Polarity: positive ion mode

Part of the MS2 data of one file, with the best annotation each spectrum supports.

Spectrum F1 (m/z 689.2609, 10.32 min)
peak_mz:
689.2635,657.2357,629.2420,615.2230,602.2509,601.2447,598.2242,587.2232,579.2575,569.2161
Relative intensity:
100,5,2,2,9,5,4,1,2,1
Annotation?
C37H38N4NaO8+; most likely C37H38N4O8 as [M+Na]+. No structure assigned. Likely class: Tetrapyrroles and derivatives. Another ion of the same compound would help confirm this.
Assigned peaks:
689.2635 precursor
657.2357 C36H34N4NaO7+ (CH4O lost)
629.2420 C37H33N4O6+ (H5NaO2 lost)
598.2242 C36H33NNaO6+ (CH5N3O2 lost)
587.2232 C30H34N3NaO8+•

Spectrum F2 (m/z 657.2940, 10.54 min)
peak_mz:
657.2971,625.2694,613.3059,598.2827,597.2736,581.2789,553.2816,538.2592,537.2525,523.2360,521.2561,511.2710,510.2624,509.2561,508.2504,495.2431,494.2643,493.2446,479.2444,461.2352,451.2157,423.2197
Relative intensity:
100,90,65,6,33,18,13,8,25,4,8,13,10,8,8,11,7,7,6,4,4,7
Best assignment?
C36H41N4O8+; most likely C36H40N4O8 as [M+H]+. No structure assigned. Likely class: Tetrapyrroles and derivatives.
Assigned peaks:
657.2971 precursor
625.2694 C35H37N4O7+ (CH4O lost)
613.3059 C35H41N4O6+ (CO2 lost)
597.2736 C34H37N4O6+ (C2H4O2 lost)
581.2789 C34H37N4O5+ (C2H4O3 lost)
538.2592 C34H36NO5+ (C2H5N3O3 lost)
537.2525 C32H33N4O4+ (C4H8O4 lost)
508.2504 C33H34NO4+ (C3H7N3O4 lost)
495.2431 C35H31N2O+ (CH10N2O7 lost)
494.2643 C28H36N3O5+ (C8H5NO3 lost)
493.2446 C27H33N4O5+ (C9H8O3 lost)
423.2197 C27H27N4O+

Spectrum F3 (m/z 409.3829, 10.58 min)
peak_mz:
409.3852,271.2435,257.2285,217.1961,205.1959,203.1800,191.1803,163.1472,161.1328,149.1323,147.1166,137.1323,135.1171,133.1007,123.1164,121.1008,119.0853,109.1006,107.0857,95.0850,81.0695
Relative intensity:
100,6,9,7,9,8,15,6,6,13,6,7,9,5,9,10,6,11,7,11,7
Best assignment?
Composition C30H49+; not identified further.
Assigned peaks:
409.3852 precursor
271.2435 C20H31+ (C10H18 lost)
217.1961 C16H25+ (C14H24 lost)
205.1959 C15H25+
203.1800 C15H23+
191.1803 C14H23+
161.1328 C12H17+
149.1323 C11H17+
147.1166 C11H15+
137.1323 C10H17+
135.1171 C10H15+
133.1007 C10H13+
123.1164 C9H15+
121.1008 C9H13+
119.0853 C9H11+
109.1006 C8H13+
107.0857 C8H11+
95.0850 C7H11+
81.0695 C6H9+

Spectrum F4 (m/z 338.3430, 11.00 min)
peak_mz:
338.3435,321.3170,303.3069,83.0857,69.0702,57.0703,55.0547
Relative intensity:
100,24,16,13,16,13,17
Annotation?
Composition C22H44NO+; not identified further.
Assigned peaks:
338.3435 precursor
321.3170 C22H41O+ (NH3 lost)
83.0857 C6H11+
69.0702 C5H9+
57.0703 C4H9+
55.0547 C4H7+

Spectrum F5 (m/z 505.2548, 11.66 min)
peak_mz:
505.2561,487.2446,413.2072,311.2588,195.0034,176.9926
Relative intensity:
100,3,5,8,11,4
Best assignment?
[M+Na]+ of LPG 16:1, C22H43O9P.
Assigned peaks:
505.2561 precursor
487.2446 C22H41NaO8P+ (H2O lost)
413.2072 C19H35NaO6P+ (C3H8O3 lost)
311.2588 C19H35O3+ (C3H8NaO6P lost)
195.0034 C3H9NaO6P+
176.9926 C3H7NaO5P+
